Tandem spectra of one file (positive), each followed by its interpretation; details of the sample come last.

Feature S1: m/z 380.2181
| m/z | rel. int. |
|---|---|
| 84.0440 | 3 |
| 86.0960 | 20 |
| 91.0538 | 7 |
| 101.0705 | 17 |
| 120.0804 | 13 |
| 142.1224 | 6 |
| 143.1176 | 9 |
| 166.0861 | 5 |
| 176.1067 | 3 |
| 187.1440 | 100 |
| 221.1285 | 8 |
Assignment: Ion C19H30N3O5+, likely [M+H]+ of C19H29N3O5; structure open. Class: Polypeptides. tR 9.2 min.
Peak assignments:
221.1285 C12H17N2O2+
187.1440 C9H19N2O2+
166.0861 C9H12NO2+
143.1176 C7H15N2O+
142.1224 C8H16NO+
120.0804 C8H10N+
101.0705 C4H9N2O+
91.0538 C7H7+
86.0960 C5H12N+
Structure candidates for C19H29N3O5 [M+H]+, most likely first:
Thr-Ile-Phe, CCC(C)C(NC(=O)C(N)C(C)O)C(=O)NC(Cc1ccccc1)C(=O)O (44%)
Thr-Leu-Phe, CC(C)CC(NC(=O)C(N)C(C)O)C(=O)NC(Cc1ccccc1)C(=O)O (7%)
not listed (49%)

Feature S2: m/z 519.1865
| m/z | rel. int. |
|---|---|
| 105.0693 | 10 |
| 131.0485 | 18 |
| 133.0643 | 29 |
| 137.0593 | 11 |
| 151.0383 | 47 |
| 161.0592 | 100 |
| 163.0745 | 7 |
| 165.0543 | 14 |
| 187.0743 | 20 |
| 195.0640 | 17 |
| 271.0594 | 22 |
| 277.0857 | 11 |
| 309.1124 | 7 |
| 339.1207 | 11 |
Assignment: The ion is C26H31O11+. tR 8.9 min.
Peak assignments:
339.1207 C20H19O5+
277.0857 C18H13O3+
271.0594 C15H11O5+
195.0640 C10H11O4+
187.0743 C12H11O2+
165.0543 C9H9O3+
163.0745 C10H11O2+
161.0592 C10H9O2+
151.0383 C8H7O3+
137.0593 C8H9O2+
133.0643 C9H9O+
131.0485 C9H7O+
105.0693 C8H9+

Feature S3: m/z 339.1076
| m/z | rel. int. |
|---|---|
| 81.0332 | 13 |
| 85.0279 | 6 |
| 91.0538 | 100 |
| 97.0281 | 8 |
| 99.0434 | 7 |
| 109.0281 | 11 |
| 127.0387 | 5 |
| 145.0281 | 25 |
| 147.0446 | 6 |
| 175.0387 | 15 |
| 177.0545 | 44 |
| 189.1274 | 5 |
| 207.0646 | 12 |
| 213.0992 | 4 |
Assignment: The ion is C16H19O8+. tR 9.2 min.
Peak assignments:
207.0646 C11H11O4+
189.1274 C13H17O+
177.0545 C10H9O3+
175.0387 C10H7O3+
145.0281 C9H5O2+
127.0387 C6H7O3+
109.0281 C6H5O2+
99.0434 C5H7O2+
97.0281 C5H5O2+
91.0538 C7H7+
85.0279 C4H5O2+
81.0332 C5H5O+

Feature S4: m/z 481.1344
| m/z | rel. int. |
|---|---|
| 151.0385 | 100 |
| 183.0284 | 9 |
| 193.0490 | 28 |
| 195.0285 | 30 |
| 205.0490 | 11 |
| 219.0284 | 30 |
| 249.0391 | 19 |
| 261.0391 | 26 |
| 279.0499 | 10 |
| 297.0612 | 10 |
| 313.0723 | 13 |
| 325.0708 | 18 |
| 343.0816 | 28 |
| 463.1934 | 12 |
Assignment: Ion C22H25O12+, likely [M+H]+ of C22H24O12; structure open. tR 8.9 min.
Peak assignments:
279.0499 C13H11O7+
261.0391 C13H9O6+
249.0391 C12H9O6+
219.0284 C11H7O5+
205.0490 C11H9O4+
195.0285 C9H7O5+
193.0490 C10H9O4+
183.0284 C8H7O5+
151.0385 C8H7O3+

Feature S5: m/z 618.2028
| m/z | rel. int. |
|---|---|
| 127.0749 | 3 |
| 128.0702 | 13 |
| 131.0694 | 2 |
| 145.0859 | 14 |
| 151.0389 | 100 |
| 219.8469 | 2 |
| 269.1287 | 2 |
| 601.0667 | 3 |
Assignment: Formula only (level 4): ion C26H36NO16+; adduct uncertain. tR 9.1 min.
Peak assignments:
151.0389 C8H7O3+
145.0859 C7H13O3+

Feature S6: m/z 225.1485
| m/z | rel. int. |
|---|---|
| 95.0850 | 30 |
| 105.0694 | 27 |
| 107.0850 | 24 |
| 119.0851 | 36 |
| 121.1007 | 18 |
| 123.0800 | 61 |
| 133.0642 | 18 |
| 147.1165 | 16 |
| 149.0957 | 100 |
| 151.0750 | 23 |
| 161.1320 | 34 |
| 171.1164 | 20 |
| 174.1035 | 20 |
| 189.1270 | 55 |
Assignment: Ion C13H21O3+, likely [M+H]+ of C13H20O3; structure open. tR 8.8 min.
Peak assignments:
189.1270 C13H17O+
174.1035 C12H14O+•
171.1164 C13H15+
161.1320 C12H17+
151.0750 C9H11O2+
149.0957 C10H13O+
147.1165 C11H15+
123.0800 C8H11O+
121.1007 C9H13+
119.0851 C9H11+
107.0850 C8H11+
105.0694 C8H9+
95.0850 C7H11+

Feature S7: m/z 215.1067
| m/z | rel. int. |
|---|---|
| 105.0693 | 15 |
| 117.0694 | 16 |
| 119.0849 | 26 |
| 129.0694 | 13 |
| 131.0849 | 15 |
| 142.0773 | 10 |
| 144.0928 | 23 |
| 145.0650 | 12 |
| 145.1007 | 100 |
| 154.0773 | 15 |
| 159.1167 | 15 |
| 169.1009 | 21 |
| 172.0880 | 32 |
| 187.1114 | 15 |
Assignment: The ion is C14H15O2+. tR 8.9 min.
Peak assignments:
187.1114 C13H15O+
172.0880 C12H12O+•
169.1009 C13H13+
159.1167 C12H15+
154.0773 C12H10+•
145.1007 C11H13+
145.0650 C10H9O+
144.0928 C11H12+•
142.0773 C11H10+•
131.0849 C10H11+
129.0694 C10H9+
119.0849 C9H11+
117.0694 C9H9+
105.0693 C8H9+

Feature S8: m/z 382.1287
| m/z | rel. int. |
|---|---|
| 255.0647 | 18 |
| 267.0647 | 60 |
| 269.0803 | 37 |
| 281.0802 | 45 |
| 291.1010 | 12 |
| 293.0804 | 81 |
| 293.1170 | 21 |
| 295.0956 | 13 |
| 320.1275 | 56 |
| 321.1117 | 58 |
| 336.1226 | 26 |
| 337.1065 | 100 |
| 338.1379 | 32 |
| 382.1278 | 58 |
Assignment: The ion is C21H20NO6+. tR 8.9 min.
Peak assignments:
382.1278 precursor
338.1379 C20H20NO4+
337.1065 C20H17O5+
336.1226 C20H18NO4+
321.1117 C20H17O4+
320.1275 C20H18NO3+
295.0956 C18H15O4+
293.1170 C19H17O3+
293.0804 C18H13O4+
291.1010 C19H15O3+
281.0802 C17H13O4+
269.0803 C16H13O4+
267.0647 C16H11O4+
255.0647 C15H11O4+

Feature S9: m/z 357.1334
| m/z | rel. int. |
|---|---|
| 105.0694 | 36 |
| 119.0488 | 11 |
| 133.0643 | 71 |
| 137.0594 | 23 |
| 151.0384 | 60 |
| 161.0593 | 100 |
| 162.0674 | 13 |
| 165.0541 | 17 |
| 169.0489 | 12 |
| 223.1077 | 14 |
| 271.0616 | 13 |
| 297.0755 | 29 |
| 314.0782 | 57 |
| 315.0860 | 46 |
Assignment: The ion is C20H21O6+. tR 8.9 min.
Peak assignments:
315.0860 C17H15O6+
314.0782 C17H14O6+•
297.0755 C17H13O5+
169.0489 C8H9O4+
165.0541 C9H9O3+
162.0674 C10H10O2+•
161.0593 C10H9O2+
151.0384 C8H7O3+
137.0594 C8H9O2+
133.0643 C9H9O+
119.0488 C8H7O+
105.0694 C8H9+

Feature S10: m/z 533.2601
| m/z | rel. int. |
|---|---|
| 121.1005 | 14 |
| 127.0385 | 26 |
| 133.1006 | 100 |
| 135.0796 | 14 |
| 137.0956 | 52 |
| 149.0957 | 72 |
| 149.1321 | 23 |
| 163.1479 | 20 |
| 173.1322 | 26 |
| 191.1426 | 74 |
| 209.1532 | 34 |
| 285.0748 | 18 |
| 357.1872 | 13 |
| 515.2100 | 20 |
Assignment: Ion C25H41O12+, likely [M+H]+ of C25H40O12; structure open. Class: Fatty Acyls. tR 8.9 min.
Peak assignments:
285.0748 C16H13O5+
209.1532 C13H21O2+
191.1426 C13H19O+
173.1322 C13H17+
163.1479 C12H19+
149.1321 C11H17+
149.0957 C10H13O+
137.0956 C9H13O+
135.0796 C9H11O+
133.1006 C10H13+
127.0385 C6H7O3+
121.1005 C9H13+
Structure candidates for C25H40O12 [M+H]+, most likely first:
CC1=CC(=O)CC(C)(C)C1C=CC(C)OC1OC(CO)C(O)C(O)C1OC1OC(CO)C(O)C(O)C1O (12%)
CC1=CC(=O)CC(C)(C)C1C=CC(C)OC1OC(COC2OC(CO)C(O)C(O)C2O)C(O)C(O)C1O (11%)
not listed (77%)

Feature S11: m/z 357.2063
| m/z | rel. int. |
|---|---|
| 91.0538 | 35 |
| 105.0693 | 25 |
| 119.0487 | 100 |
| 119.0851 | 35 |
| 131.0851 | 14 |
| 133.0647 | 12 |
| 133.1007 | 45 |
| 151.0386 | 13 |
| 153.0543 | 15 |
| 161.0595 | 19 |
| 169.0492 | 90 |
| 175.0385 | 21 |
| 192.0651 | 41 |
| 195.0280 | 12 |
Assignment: The ion is C22H29O4+. Class: Prenol lipids. tR 8.8 min.
Peak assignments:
175.0385 C10H7O3+
169.0492 C8H9O4+
161.0595 C10H9O2+
153.0543 C8H9O3+
151.0386 C8H7O3+
133.1007 C10H13+
133.0647 C9H9O+
131.0851 C10H11+
119.0851 C9H11+
119.0487 C8H7O+
105.0693 C8H9+
91.0538 C7H7+
Structure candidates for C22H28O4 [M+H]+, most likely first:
C=C1CCCC23OC4=C(CC2(C)C(C)CCC13C)C(=O)C(OC)=CC4=O (6%)
Neodactyloquinone, C=C1CCCC2C1(C)CCC1(C)CC3=C(OC21C)C(=O)C=C(OC)C3=O (4%)
C=C1CCCC2=C1C(C)CC(C)C2(C)CC1=C(O)C(=O)C=C(OC)C1=O (4%)
COC1=CC(=O)C2=C(CC3(C)C(C)CCC45CC4(C)CCCC35O2)C1=O (3%)
not listed (83%)

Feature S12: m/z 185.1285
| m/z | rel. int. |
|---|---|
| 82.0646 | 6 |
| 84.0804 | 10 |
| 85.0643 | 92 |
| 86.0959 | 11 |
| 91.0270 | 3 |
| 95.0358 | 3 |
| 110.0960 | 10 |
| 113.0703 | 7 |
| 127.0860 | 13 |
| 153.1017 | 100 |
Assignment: The ion is C9H17N2O2+. tR 8.8 min.
Peak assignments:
153.1017 C8H13N2O+
127.0860 C6H11N2O+
113.0703 C5H9N2O+
110.0960 C7H12N+
86.0959 C5H12N+
85.0643 C5H9O+
84.0804 C5H10N+
82.0646 C5H8N+

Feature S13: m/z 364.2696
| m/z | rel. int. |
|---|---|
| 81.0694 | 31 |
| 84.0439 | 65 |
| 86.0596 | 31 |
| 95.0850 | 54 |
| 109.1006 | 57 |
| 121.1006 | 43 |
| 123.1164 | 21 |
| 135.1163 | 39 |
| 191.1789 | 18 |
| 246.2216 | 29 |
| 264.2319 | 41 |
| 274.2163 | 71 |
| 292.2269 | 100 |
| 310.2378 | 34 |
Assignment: Ion C18H38NO6+, likely [M+H]+ of C18H37NO6; structure open. tR 8.8 min.
Peak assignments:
292.2269 C18H30NO2+
274.2163 C18H28NO+
264.2319 C17H30NO+
246.2216 C17H28N+
191.1789 C14H23+
135.1163 C10H15+
123.1164 C9H15+
121.1006 C9H13+
109.1006 C8H13+
95.0850 C7H11+
86.0596 C4H8NO+
84.0439 C4H6NO+
81.0694 C6H9+
Structure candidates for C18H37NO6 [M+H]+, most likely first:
OCCCC(O)CCCCCCCCC(O)C1NC(CO)C(O)C1O (23%)
OCCCCC(O)CCCCCCCC(O)C1NC(CO)C(O)C1O (in silico) (6%)
OCCCC(O)C(O)CCCCCCCCC1NC(CO)C(O)C1O (4%)
not listed (67%)

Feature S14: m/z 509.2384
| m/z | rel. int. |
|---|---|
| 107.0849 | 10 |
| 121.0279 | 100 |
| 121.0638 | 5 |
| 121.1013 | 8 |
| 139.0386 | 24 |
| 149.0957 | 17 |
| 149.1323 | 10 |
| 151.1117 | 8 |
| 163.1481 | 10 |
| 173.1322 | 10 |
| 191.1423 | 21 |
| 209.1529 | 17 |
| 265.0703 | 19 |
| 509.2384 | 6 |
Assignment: The ion is C26H37O10+. tR 9.1 min.
Peak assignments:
509.2384 precursor
265.0703 C13H13O6+
209.1529 C13H21O2+
191.1423 C13H19O+
173.1322 C13H17+
163.1481 C12H19+
151.1117 C10H15O+
149.1323 C11H17+
149.0957 C10H13O+
139.0386 C7H7O3+
121.1013 C9H13+
121.0638 C8H9O+
121.0279 C7H5O2+
107.0849 C8H11+

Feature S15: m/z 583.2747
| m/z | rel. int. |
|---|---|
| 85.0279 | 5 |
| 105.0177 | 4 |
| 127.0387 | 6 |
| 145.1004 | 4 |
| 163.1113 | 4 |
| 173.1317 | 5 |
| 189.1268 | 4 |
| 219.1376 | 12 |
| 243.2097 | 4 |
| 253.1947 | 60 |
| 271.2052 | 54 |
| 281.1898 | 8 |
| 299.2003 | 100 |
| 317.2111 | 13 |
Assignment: The ion is C29H43O12+. tR 9.1 min.
Peak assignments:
299.2003 C20H27O2+
281.1898 C20H25O+
271.2052 C19H27O+
253.1947 C19H25+
219.1376 C14H19O2+
173.1317 C13H17+
163.1113 C11H15O+
127.0387 C6H7O3+
105.0177 C3H5O4+
85.0279 C4H5O2+

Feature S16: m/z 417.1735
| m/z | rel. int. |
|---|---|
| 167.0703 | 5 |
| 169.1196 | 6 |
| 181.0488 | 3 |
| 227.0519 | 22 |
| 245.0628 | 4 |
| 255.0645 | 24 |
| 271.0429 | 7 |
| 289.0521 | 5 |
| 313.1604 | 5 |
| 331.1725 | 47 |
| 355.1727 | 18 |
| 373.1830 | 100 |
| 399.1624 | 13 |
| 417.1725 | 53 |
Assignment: Ion C17H30NaO10+, likely [M+Na]+ of C17H30O10; structure open. Class: Fatty Acyls. tR 9.1 min.
Peak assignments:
417.1725 precursor
373.1830 C16H30NaO8+
331.1725 C14H28NaO7+
313.1604 C14H26NaO6+
289.0521 C9H14NaO9+
227.0519 C8H12NaO6+
169.1196 C8H18NaO2+
167.0703 C9H11O3+

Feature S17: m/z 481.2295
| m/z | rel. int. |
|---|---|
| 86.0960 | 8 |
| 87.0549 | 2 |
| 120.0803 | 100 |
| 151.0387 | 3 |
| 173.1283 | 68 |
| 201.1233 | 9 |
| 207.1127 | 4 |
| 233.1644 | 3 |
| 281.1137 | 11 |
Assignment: Ion C22H33N4O8+, likely [M+H]+ of C22H32N4O8; structure open. Class: Polypeptides. tR 8.9 min.
Peak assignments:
207.1127 C11H15N2O2+
201.1233 C9H17N2O3+
173.1283 C8H17N2O2+
120.0803 C8H10N+
86.0960 C5H12N+
Structure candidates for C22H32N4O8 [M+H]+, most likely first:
CC(C)CC(NC(=O)C(N)CO)C(=O)NC(Cc1ccccc1)C(=O)NC(CC(=O)O)C(=O)O (in silico) (15%)
CCC(C)C(NC(=O)C(N)CO)C(=O)NC(Cc1ccccc1)C(=O)NC(CC(=O)O)C(=O)O (in silico) (6%)
not listed (79%)

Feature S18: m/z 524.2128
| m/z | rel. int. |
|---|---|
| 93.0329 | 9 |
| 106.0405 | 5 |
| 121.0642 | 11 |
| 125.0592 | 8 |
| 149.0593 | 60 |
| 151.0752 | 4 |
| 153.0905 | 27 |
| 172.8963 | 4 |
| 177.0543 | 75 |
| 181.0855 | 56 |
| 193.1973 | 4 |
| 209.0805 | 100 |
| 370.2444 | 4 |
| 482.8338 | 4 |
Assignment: Ion C25H34NO11+, likely [M+NH4]+ of C25H30O11; structure open. tR 9.0 min.
Peak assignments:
209.0805 C11H13O4+
181.0855 C10H13O3+
177.0543 C10H9O3+
153.0905 C9H13O2+
151.0752 C9H11O2+
149.0593 C9H9O2+
125.0592 C7H9O2+
121.0642 C8H9O+
93.0329 C6H5O+

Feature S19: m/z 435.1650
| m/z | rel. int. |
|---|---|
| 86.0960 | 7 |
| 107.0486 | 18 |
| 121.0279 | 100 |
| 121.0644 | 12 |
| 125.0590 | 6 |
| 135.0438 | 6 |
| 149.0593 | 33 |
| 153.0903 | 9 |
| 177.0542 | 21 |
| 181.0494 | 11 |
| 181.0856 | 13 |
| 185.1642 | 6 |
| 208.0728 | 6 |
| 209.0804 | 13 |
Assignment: The ion is C22H27O9+. tR 9.3 min.
Peak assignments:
209.0804 C11H13O4+
181.0856 C10H13O3+
181.0494 C9H9O4+
177.0542 C10H9O3+
153.0903 C9H13O2+
149.0593 C9H9O2+
135.0438 C8H7O2+
125.0590 C7H9O2+
121.0644 C8H9O+
121.0279 C7H5O2+
107.0486 C7H7O+
Structure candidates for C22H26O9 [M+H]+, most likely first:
Inflatin D, COc1cc(=O)oc2c1C(OC1OC(C)C(C)c3oc(=O)cc(OC)c31)OC(C)C2C (12%)
not listed (88%)

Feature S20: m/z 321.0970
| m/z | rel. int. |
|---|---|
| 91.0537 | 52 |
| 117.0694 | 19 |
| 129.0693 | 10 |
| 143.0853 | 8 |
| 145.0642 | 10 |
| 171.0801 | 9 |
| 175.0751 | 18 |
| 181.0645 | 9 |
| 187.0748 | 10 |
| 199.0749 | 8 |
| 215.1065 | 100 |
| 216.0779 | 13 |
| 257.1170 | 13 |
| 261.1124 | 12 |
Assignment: Ion formula probably C16H17O7+. tR 9.2 min.
Peak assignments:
216.0779 C13H12O3+•
215.1065 C14H15O2+
199.0749 C13H11O2+
187.0748 C12H11O2+
181.0645 C13H9O+
175.0751 C11H11O2+
171.0801 C12H11O+
145.0642 C10H9O+
143.0853 C11H11+
129.0693 C10H9+
117.0694 C9H9+
91.0537 C7H7+

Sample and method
Species: Sorghum bicolor
Acquired on: Orbitrap Fusion
Strain: accession PI29
Method: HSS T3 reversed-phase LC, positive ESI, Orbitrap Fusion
Material: root
Dataset: Sorghum Root Metabolomics
